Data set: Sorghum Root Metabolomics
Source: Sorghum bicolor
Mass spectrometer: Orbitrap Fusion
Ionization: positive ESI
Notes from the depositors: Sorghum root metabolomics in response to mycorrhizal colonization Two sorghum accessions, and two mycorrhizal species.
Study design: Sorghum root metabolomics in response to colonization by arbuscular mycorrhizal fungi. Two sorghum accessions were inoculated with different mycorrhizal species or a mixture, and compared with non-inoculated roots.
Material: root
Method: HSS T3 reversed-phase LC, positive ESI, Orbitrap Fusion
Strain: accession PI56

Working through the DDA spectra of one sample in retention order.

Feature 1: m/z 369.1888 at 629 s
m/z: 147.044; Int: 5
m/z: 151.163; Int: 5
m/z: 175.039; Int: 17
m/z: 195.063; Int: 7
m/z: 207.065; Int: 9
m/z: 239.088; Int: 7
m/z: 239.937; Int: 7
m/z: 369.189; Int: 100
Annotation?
No annotation.

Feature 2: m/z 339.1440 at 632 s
m/z: 81.069; Int: 49 [C6H9+]
m/z: 93.069; Int: 26 [C7H9+]
m/z: 105.069; Int: 23 [C8H9+]
m/z: 107.049; Int: 33 [C7H7O+]
m/z: 107.085; Int: 26 [C8H11+]
m/z: 109.064; Int: 82 [C7H9O+]
m/z: 121.064; Int: 96 [C8H9O+]
m/z: 131.085; Int: 21 [C10H11+]
m/z: 133.064; Int: 19 [C9H9O+]
m/z: 135.044; Int: 51 [C8H7O2+]
m/z: 135.080; Int: 34 [C9H11O+]
m/z: 137.059; Int: 25 [C8H9O2+]
m/z: 143.085; Int: 44 [C11H11+]
m/z: 145.101; Int: 19 [C11H13+]
m/z: 147.080; Int: 26 [C10H11O+]
m/z: 147.116; Int: 28 [C11H15+]
m/z: 157.101; Int: 56 [C12H13+]
m/z: 171.116; Int: 97 [C13H15+]
m/z: 175.111; Int: 65 [C12H15O+]
m/z: 189.127; Int: 45 [C13H17O+]
m/z: 199.111; Int: 100 [C14H15O+]
m/z: 217.122; Int: 35 [C14H17O2+]
What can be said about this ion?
Likely formula C17H22O7 ([M+H]+, ion C17H23O7+).

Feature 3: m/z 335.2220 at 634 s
m/z: 93.069; Int: 11 [C7H9+]
m/z: 107.086; Int: 6 [C8H11+]
m/z: 109.100; Int: 12 [C8H13+]
m/z: 119.085; Int: 10 [C9H11+]
m/z: 121.101; Int: 28 [C9H13+]
m/z: 135.116; Int: 21 [C10H15+]
m/z: 147.116; Int: 25 [C11H15+]
m/z: 157.103; Int: 6
m/z: 161.132; Int: 10 [C12H17+]
m/z: 165.090; Int: 9 [C10H13O2+]
m/z: 171.116; Int: 8 [C13H15+]
m/z: 175.111; Int: 18 [C12H15O+]
m/z: 179.106; Int: 12 [C11H15O2+]
m/z: 189.127; Int: 19 [C13H17O+]
m/z: 193.122; Int: 8 [C12H17O2+]
m/z: 197.132; Int: 8
m/z: 213.163; Int: 7 [C16H21+]
m/z: 243.174; Int: 13 [C17H23O+ (loss of C3H8O3)]
m/z: 243.211; Int: 8
m/z: 253.195; Int: 58 [C19H25+ (loss of CH6O4)]
m/z: 271.205; Int: 100 [C19H27O+ (loss of CH2O2 + H2O)]
m/z: 289.216; Int: 85 [C19H29O2+ (loss of CH2O2)]
Which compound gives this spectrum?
Likely formula C20H30O4 ([M+H]+, ion C20H31O4+).
Chance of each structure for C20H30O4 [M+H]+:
- C=CC1(C)CC(O)C2(CCC3C(C)(C(=O)O)CCCC3(C)C2=O)C1 (0.11)
- 8alpha-8-Hydroxy-12-oxo-13-abieten-18-oic acid, CC(C)C1=CC2(O)CCC3C(C)(C(=O)O)CCCC3(C)C2CC1=O (0.05)
- CC1C(=O)C23CCC4C(C)(C(=O)O)CCCC4(C)C2(O)CCC1C3 (0.04)
- other (0.80)

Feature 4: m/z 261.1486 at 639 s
m/z: 131.085; Int: 5 [C10H11+]
m/z: 143.085; Int: 11 [C11H11+]
m/z: 145.101; Int: 15 [C11H13+]
m/z: 153.069; Int: 6
m/z: 155.085; Int: 18 [C12H11+]
m/z: 158.072; Int: 8
m/z: 158.109; Int: 5
m/z: 159.080; Int: 32 [C11H11O+]
m/z: 159.116; Int: 7 [C12H15+]
m/z: 160.089; Int: 5
m/z: 161.096; Int: 16 [C11H13O+]
m/z: 167.085; Int: 5 [C13H11+ (loss of C3H10O3)]
m/z: 168.093; Int: 24
m/z: 172.088; Int: 28 [C12H12O+•]
m/z: 173.096; Int: 50 [C12H13O+ (loss of C4H8O2)]
m/z: 173.132; Int: 17 [C13H17+ (loss of C3H4O3)]
m/z: 183.117; Int: 38 [C14H15+ (loss of C2H6O3)]
m/z: 186.104; Int: 37 [C13H14O+•]
m/z: 187.111; Int: 5 [C13H15O+ (loss of C3H6O2)]
m/z: 201.127; Int: 100 [C14H17O+ (loss of C2H4O2)]
m/z: 233.117; Int: 19
m/z: 243.139; Int: 5
Identity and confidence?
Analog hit: 3-(2,2-dimethyl(2H-3,4,5,6-tetrahydropyran-4-yl))-3-(4-methylphenyl)propanoic acid | Cc1ccc(C(CC(=O)O)C2CCOC(C)(C)C2)cc1 | [M+H-H2O]+ | delta +1.9793 | +O -CH2. That gives C16H21O3+. Treat the relationship as a lead only.

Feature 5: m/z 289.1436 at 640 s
m/z: 143.085; Int: 7 [C11H11+]
m/z: 159.080; Int: 11 [C11H11O+]
m/z: 161.096; Int: 4
m/z: 172.088; Int: 7
m/z: 173.096; Int: 23 [C12H13O+]
m/z: 173.132; Int: 4 [C13H17+]
m/z: 183.117; Int: 8 [C14H15+]
m/z: 186.104; Int: 7
m/z: 187.111; Int: 7 [C13H15O+]
m/z: 189.091; Int: 5 [C12H13O2+]
m/z: 201.127; Int: 90 [C14H17O+ (loss of C3H4O3)]
m/z: 211.112; Int: 14 [C15H15O+ (loss of C2H6O3)]
m/z: 214.099; Int: 17 [C14H14O2+•]
m/z: 215.143; Int: 4 [C15H19O+ (loss of C2H2O3)]
m/z: 216.114; Int: 6
m/z: 219.138; Int: 19 [C14H19O2+ (loss of C3H2O2)]
m/z: 229.122; Int: 100 [C15H17O2+ (loss of C2H4O2)]
m/z: 243.138; Int: 8 [C16H19O2+ (loss of CH2O2)]
m/z: 247.133; Int: 6 [C15H19O3+ (loss of C2H2O)]
m/z: 261.148; Int: 7 [C16H21O3+ (loss of CO)]
m/z: 271.132; Int: 6 [C17H19O3+ (loss of H2O)]
m/z: 289.143; Int: 13 [precursor]
Which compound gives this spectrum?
Ion formula C17H21O4+; adduct and structure open.

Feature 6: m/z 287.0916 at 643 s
m/z: 121.028; Int: 7
m/z: 133.065; Int: 10 [C9H9O+]
m/z: 135.080; Int: 4 [C9H11O+]
m/z: 153.018; Int: 100 [C7H5O4+]
m/z: 161.059; Int: 43 [C10H9O2+]
m/z: 171.029; Int: 29 [C7H7O5+]
m/z: 269.080; Int: 2
m/z: 287.091; Int: 4 [precursor]
What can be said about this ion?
C16H14O5, seen as [M+H]+. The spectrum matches isosakuranetin, COc1ccc(C2CC(=O)c3c(O)cc(O)cc3O2)cc1 (MSI level 2). No standard was run, so an isomer is possible.

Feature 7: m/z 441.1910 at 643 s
m/z: 255.065; Int: 2
m/z: 267.065; Int: 32 [C16H11O4+]
m/z: 271.133; Int: 57 [C17H19O3+]
m/z: 373.143; Int: 2
m/z: 391.153; Int: 68 [C24H23O5+ (loss of CH6O2)]
m/z: 409.164; Int: 100 [C24H25O6+ (loss of CH4O)]
Which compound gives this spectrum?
Likely formula C25H28O7 ([M+H]+, ion C25H29O7+).

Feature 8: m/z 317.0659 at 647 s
m/z: 121.028; Int: 2
m/z: 157.064; Int: 5 [C11H9O+]
m/z: 171.044; Int: 5 [C11H7O2+]
m/z: 183.043; Int: 6 [C12H7O2+]
m/z: 213.055; Int: 6 [C13H9O3+]
m/z: 215.033; Int: 12 [C12H7O4+]
m/z: 233.044; Int: 7 [C12H9O5+ (loss of C4H4O2)]
m/z: 239.033; Int: 12
m/z: 257.044; Int: 100 [C14H9O5+ (loss of C2H4O2)]
What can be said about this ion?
Ion formula C16H13O7+; adduct and structure open.

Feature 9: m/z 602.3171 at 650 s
m/z: 81.033; Int: 8 [C5H5O+]
m/z: 85.028; Int: 50 [C4H5O2+]
m/z: 87.007; Int: 16 [C3H3O3+]
m/z: 97.028; Int: 28 [C5H5O2+]
m/z: 99.044; Int: 12 [C5H7O2+]
m/z: 105.018; Int: 33 [C3H5O4+]
m/z: 109.028; Int: 34 [C6H5O2+]
m/z: 127.038; Int: 67 [C6H7O3+]
m/z: 145.049; Int: 27 [C6H9O4+]
m/z: 147.028; Int: 7 [C5H7O5+]
m/z: 159.028; Int: 34 [C6H7O5+]
m/z: 173.132; Int: 8 [C13H17+]
m/z: 177.127; Int: 7 [C12H17O+]
m/z: 191.143; Int: 9 [C13H19O+]
m/z: 213.038; Int: 8 [C9H9O6+]
m/z: 231.050; Int: 22 [C9H11O7+]
m/z: 248.076; Int: 5 [C9H14NO7+]
m/z: 255.210; Int: 100 [C19H27+]
m/z: 273.221; Int: 75 [C19H29O+]
m/z: 283.204; Int: 8 [C20H27O+]
m/z: 301.216; Int: 27 [C20H29O2+]
m/z: 319.226; Int: 10 [C20H31O3+]
Annotation?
Likely formula C29H44O12 ([M+NH4]+, ion C29H48NO12+).

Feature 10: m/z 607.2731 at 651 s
m/z: 158.905; Int: 4
m/z: 173.803; Int: 4
m/z: 220.921; Int: 5
m/z: 227.052; Int: 13 [C8H12NaO6+]
m/z: 269.081; Int: 6 [C16H13O4+]
m/z: 271.042; Int: 50 [C9H12NaO8+]
m/z: 359.219; Int: 26 [C22H31O4+]
m/z: 421.737; Int: 5
m/z: 455.694; Int: 5
m/z: 521.270; Int: 15 [C26H42NaO9+ (loss of C3H2O3)]
m/z: 563.283; Int: 44
m/z: 589.266; Int: 7
m/z: 607.273; Int: 100 [precursor]
What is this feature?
Likely formula C29H44O12 ([M+Na]+, ion C29H44NaO12+).

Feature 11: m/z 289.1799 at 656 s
m/z: 121.028; Int: 100 [C7H5O2+]
m/z: 122.032; Int: 38
m/z: 123.033; Int: 26
m/z: 135.080; Int: 23 [C9H11O+]
m/z: 145.101; Int: 18 [C11H13+]
m/z: 147.080; Int: 10 [C10H11O+]
m/z: 153.018; Int: 39
m/z: 157.101; Int: 9 [C12H13+]
m/z: 159.117; Int: 20 [C12H15+]
m/z: 169.101; Int: 13 [C13H13+]
m/z: 171.117; Int: 21 [C13H15+]
m/z: 173.096; Int: 18 [C12H13O+]
m/z: 177.091; Int: 9 [C11H13O2+]
m/z: 185.133; Int: 18 [C14H17+]
m/z: 187.112; Int: 29 [C13H15O+]
m/z: 195.117; Int: 10 [C15H15+ (loss of C3H10O3)]
m/z: 198.104; Int: 16 [C14H14O+•]
m/z: 211.148; Int: 10 [C16H19+ (loss of C2H6O3)]
m/z: 213.127; Int: 33 [C15H17O+ (loss of C3H8O2)]
m/z: 229.159; Int: 65 [C16H21O+ (loss of C2H4O2)]
m/z: 231.138; Int: 16 [C15H19O2+ (loss of C3H6O)]
m/z: 271.170; Int: 10
What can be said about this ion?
Ion formula C18H25O3+; adduct and structure open.

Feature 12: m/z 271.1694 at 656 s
m/z: 143.085; Int: 37 [C11H11+]
m/z: 145.101; Int: 29 [C11H13+]
m/z: 156.093; Int: 35 [C12H12+•]
m/z: 157.101; Int: 46 [C12H13+]
m/z: 159.117; Int: 29 [C12H15+]
m/z: 169.101; Int: 44 [C13H13+]
m/z: 170.109; Int: 35 [C13H14+•]
m/z: 171.116; Int: 68 [C13H15+]
m/z: 173.096; Int: 32 [C12H13O+ (loss of C6H10O)]
m/z: 183.116; Int: 22 [C14H15+ (loss of C4H8O2)]
m/z: 185.132; Int: 57 [C14H17+ (loss of C4H6O2)]
m/z: 187.111; Int: 44 [C13H15O+ (loss of C5H8O)]
m/z: 189.090; Int: 22 [C12H13O2+ (loss of C6H10)]
m/z: 195.116; Int: 40 [C15H15+ (loss of C3H8O2)]
m/z: 198.103; Int: 76 [C14H14O+•]
m/z: 201.127; Int: 17 [C14H17O+ (loss of C4H6O)]
m/z: 211.148; Int: 27 [C16H19+ (loss of C2H4O2)]
m/z: 213.127; Int: 100 [C15H17O+ (loss of C3H6O)]
m/z: 228.068; Int: 21
m/z: 229.158; Int: 53 [C16H21O+ (loss of C2H2O)]
m/z: 256.063; Int: 28
m/z: 271.169; Int: 29 [precursor]
Annotation?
Ion formula C18H23O2+; adduct and structure open.

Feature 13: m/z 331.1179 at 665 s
m/z: 137.059; Int: 29 [C8H9O2+]
m/z: 146.036; Int: 6
m/z: 149.059; Int: 7 [C9H9O2+]
m/z: 161.059; Int: 44 [C10H9O2+]
m/z: 165.069; Int: 20 [C13H9+]
m/z: 181.065; Int: 16 [C13H9O+]
m/z: 182.073; Int: 6
m/z: 193.064; Int: 32 [C14H9O+]
m/z: 194.072; Int: 8
m/z: 209.060; Int: 7 [C14H9O2+]
m/z: 210.067; Int: 29 [C14H10O2+•]
m/z: 213.091; Int: 18 [C14H13O2+]
m/z: 221.060; Int: 55 [C15H9O2+]
m/z: 222.067; Int: 22 [C15H10O2+•]
m/z: 225.091; Int: 94 [C15H13O2+]
m/z: 238.062; Int: 22 [C15H10O3+•]
m/z: 239.070; Int: 11 [C15H11O3+ (loss of C3H8O3)]
m/z: 241.086; Int: 20 [C15H13O3+ (loss of C3H6O3)]
m/z: 253.086; Int: 100 [C16H13O3+ (loss of C2H6O3)]
m/z: 254.093; Int: 11 [C16H14O3+•]
m/z: 269.080; Int: 21 [C16H13O4+ (loss of C2H6O2)]
m/z: 285.112; Int: 7 [C17H17O4+ (loss of CH2O2)]
What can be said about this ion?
Likely formula C18H18O6 ([M+H]+, ion C18H19O6+).
Chance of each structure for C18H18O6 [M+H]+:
- Ficusal, COc1cc(C2Oc3c(OC)cc(C=O)cc3C2CO)ccc1O (0.34)
- COc1cc(O)cc(C2Oc3c(OC)cc(C=O)cc3C2CO)c1 (0.05)
- 3,4-bis(4-hydroxy-3-methoxyphenyl)oxolan-2-one, COc1cc(C2COC(=O)C2c2ccc(O)c(OC)c2)ccc1O (0.05)
- other (0.56)

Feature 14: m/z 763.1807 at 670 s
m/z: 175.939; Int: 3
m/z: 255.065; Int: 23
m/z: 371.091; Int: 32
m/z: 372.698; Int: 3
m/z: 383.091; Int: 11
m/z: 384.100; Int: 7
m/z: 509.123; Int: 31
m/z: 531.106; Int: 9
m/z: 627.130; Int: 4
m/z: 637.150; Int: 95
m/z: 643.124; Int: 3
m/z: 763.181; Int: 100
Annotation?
No annotation.

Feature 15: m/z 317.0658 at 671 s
m/z: 121.028; Int: 7 [C7H5O2+]
m/z: 274.047; Int: 10
m/z: 290.361; Int: 4
m/z: 302.042; Int: 100 [C15H10O7+•]
m/z: 317.066; Int: 99 [precursor]
What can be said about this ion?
Ion formula C16H13O7+; adduct and structure open.

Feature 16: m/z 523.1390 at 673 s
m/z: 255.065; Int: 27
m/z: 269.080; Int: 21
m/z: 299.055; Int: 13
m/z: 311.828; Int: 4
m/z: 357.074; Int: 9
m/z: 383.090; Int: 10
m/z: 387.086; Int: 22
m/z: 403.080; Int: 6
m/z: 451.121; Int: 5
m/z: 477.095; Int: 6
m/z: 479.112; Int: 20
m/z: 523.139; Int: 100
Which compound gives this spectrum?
No annotation.

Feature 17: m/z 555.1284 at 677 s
m/z: 121.027; Int: 5 [C7H5O2+]
m/z: 241.048; Int: 2
m/z: 269.080; Int: 21 [C16H13O4+]
m/z: 295.061; Int: 2
m/z: 309.076; Int: 2
m/z: 335.054; Int: 9 [C19H11O6+]
m/z: 359.091; Int: 3
m/z: 401.065; Int: 5 [C23H13O7+]
m/z: 402.072; Int: 4
m/z: 417.096; Int: 17 [C24H17O7+]
m/z: 435.107; Int: 2
m/z: 460.094; Int: 4
m/z: 505.091; Int: 6 [C30H17O8+ (loss of CH6O2)]
m/z: 506.100; Int: 4
m/z: 519.106; Int: 5 [C31H19O8+ (loss of 2 H2O)]
m/z: 522.094; Int: 6
m/z: 537.118; Int: 100 [C31H21O9+ (loss of H2O)]
Annotation?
Likely formula C31H22O10 ([M+H]+, ion C31H23O10+).

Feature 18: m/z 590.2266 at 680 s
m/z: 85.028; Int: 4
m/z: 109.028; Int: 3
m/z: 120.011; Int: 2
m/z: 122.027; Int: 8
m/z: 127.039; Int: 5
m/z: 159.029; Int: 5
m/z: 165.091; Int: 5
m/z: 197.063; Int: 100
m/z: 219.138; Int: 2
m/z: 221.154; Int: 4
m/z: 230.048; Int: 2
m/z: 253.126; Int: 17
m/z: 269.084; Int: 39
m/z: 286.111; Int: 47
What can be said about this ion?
Unassigned.

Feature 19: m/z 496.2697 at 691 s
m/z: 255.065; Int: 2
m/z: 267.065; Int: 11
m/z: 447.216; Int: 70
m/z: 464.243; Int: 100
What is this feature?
Not annotated.

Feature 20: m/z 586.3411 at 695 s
m/z: 133.100; Int: 4
m/z: 189.163; Int: 12 [C14H21+]
m/z: 199.148; Int: 5
m/z: 201.163; Int: 3
m/z: 203.142; Int: 18 [C14H19O+]
m/z: 203.178; Int: 5 [C15H23+]
m/z: 207.173; Int: 30 [C14H23O+]
m/z: 215.178; Int: 4
m/z: 221.153; Int: 4 [C14H21O2+]
m/z: 245.155; Int: 4
m/z: 297.113; Int: 5
m/z: 397.166; Int: 6 [C20H29O6S+]
m/z: 399.181; Int: 4 [C20H31O6S+]
m/z: 407.331; Int: 6 [C29H43O+]
m/z: 411.181; Int: 5 [C21H31O6S+]
m/z: 425.275; Int: 5
m/z: 425.341; Int: 100 [C29H45O2+]
m/z: 443.351; Int: 10 [C29H47O3+]
m/z: 471.345; Int: 42
m/z: 487.284; Int: 4
m/z: 523.308; Int: 5 [C29H47O6S+ (loss of CH5NO2)]
m/z: 533.292; Int: 5 [C30H45O6S+ (loss of 2 H2O + NH3)]
Best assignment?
Likely formula C30H48O8S ([M+NH4]+, ion C30H52NO8S+). Class: Prenol lipids.

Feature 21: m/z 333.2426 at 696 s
m/z: 95.085; Int: 9 [C7H11+]
m/z: 97.064; Int: 100 [C6H9O+]
m/z: 109.064; Int: 74 [C7H9O+]
m/z: 119.085; Int: 10 [C9H11+]
m/z: 121.101; Int: 9 [C9H13+]
m/z: 123.080; Int: 13 [C8H11O+]
m/z: 133.101; Int: 11 [C10H13+]
m/z: 145.101; Int: 19 [C11H13+]
m/z: 147.117; Int: 13 [C11H15+]
m/z: 159.116; Int: 17 [C12H15+]
m/z: 171.116; Int: 12 [C13H15+]
m/z: 173.132; Int: 14 [C13H17+]
m/z: 175.148; Int: 15 [C13H19+]
m/z: 187.148; Int: 13 [C14H19+]
m/z: 189.164; Int: 10 [C14H21+]
m/z: 201.163; Int: 35 [C15H21+]
m/z: 239.180; Int: 8 [C18H23+ (loss of C3H10O3)]
m/z: 253.195; Int: 19 [C19H25+ (loss of C2H8O3)]
m/z: 271.205; Int: 15 [C19H27O+ (loss of C2H6O2)]
m/z: 279.211; Int: 13
m/z: 297.221; Int: 21 [C21H29O+ (loss of 2 H2O)]
m/z: 333.242; Int: 10 [precursor]
Best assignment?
Level 3: related to the [M+H]+ ion of 17alpha-hydroxyprogesterone, CC(=O)C1(O)CCC2C3CC=C4CC(=O)CCC4(C)C3CCC21C, with +H2 (+2.0157 Da). So [M+H]+ of C21H32O3. Reads as two more hydrogens (a reduced form). Treat the relationship as a lead only.

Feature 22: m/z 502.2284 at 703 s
m/z: 85.028; Int: 3
m/z: 105.017; Int: 3
m/z: 116.858; Int: 2
m/z: 127.039; Int: 4
m/z: 147.116; Int: 28 [C11H15+]
m/z: 149.059; Int: 4 [C9H9O2+]
m/z: 149.132; Int: 25 [C11H17+]
m/z: 159.029; Int: 4 [C6H7O5+]
m/z: 164.912; Int: 2
m/z: 173.132; Int: 10 [C13H17+]
m/z: 175.148; Int: 6 [C13H19+]
m/z: 189.125; Int: 3
m/z: 191.143; Int: 6 [C13H19O+]
m/z: 201.127; Int: 12 [C14H17O+]
m/z: 207.138; Int: 5
m/z: 219.138; Int: 100 [C14H19O2+]
m/z: 237.148; Int: 18 [C14H21O3+]
m/z: 405.829; Int: 3
m/z: 414.715; Int: 3
Which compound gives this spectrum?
Likely formula C23H32O11 ([M+NH4]+, ion C23H36NO11+).

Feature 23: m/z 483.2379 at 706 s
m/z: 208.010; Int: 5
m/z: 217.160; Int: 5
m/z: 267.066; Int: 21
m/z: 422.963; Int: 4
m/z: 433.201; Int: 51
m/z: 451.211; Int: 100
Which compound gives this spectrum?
Unassigned.

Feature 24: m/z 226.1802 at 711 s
m/z: 81.069; Int: 84 [C6H9+]
m/z: 83.085; Int: 87 [C6H11+]
m/z: 86.060; Int: 20
m/z: 93.069; Int: 64 [C7H9+]
m/z: 95.085; Int: 100 [C7H11+]
m/z: 96.080; Int: 12 [C6H10N+]
m/z: 97.064; Int: 32 [C6H9O+]
m/z: 97.101; Int: 61 [C7H13+]
m/z: 100.075; Int: 27 [C5H10NO+]
m/z: 107.085; Int: 71 [C8H11+]
m/z: 109.101; Int: 16 [C8H13+]
m/z: 110.096; Int: 18 [C7H12N+]
m/z: 111.080; Int: 30 [C7H11O+]
m/z: 121.101; Int: 54 [C9H13+]
m/z: 124.111; Int: 19 [C8H14N+]
m/z: 125.096; Int: 10 [C8H13O+]
m/z: 131.085; Int: 23 [C10H11+ (loss of C3H13NO2)]
m/z: 138.127; Int: 15 [C9H16N+ (loss of C4H8O2)]
m/z: 145.100; Int: 10 [C11H13+ (loss of C2H11NO2)]
m/z: 156.174; Int: 16
m/z: 163.148; Int: 21 [C12H19+ (loss of CH5NO2)]
m/z: 180.174; Int: 46 [C12H22N+ (loss of CH2O2)]
Identity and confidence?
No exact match. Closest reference: Brassylic acid, O=C(O)CCCCCCCCCCCC(=O)O ([M+H-H2O]+ 227.1642), shifted by -0.9840 (+HN -O). That gives C13H24NO2+. Likely change: O replaced by NH (such as acid to amide). The link is tentative.

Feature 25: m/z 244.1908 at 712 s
m/z: 81.069; Int: 54 [C6H9+]
m/z: 83.085; Int: 61 [C6H11+]
m/z: 93.069; Int: 31 [C7H9+]
m/z: 95.085; Int: 65 [C7H11+]
m/z: 97.064; Int: 20 [C6H9O+]
m/z: 97.101; Int: 48 [C7H13+]
m/z: 100.075; Int: 17 [C5H10NO+]
m/z: 107.085; Int: 58 [C8H11+]
m/z: 109.101; Int: 12 [C8H13+]
m/z: 110.096; Int: 14 [C7H12N+]
m/z: 111.080; Int: 22 [C7H11O+]
m/z: 114.091; Int: 13 [C6H12NO+]
m/z: 121.101; Int: 51 [C9H13+]
m/z: 124.112; Int: 22 [C8H14N+]
m/z: 125.096; Int: 14 [C8H13O+]
m/z: 131.085; Int: 15 [C10H11+]
m/z: 135.117; Int: 12 [C10H15+]
m/z: 138.127; Int: 16 [C9H16N+]
m/z: 156.175; Int: 10 [C10H22N+ (loss of C3H4O3)]
m/z: 163.148; Int: 46 [C12H19+ (loss of CH7NO3)]
m/z: 173.132; Int: 15 [C13H17+ (loss of H9NO3)]
m/z: 180.174; Int: 100 [C12H22N+ (loss of CH2O2 + H2O)]
What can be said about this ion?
Ion formula C13H26NO3+; adduct and structure open.
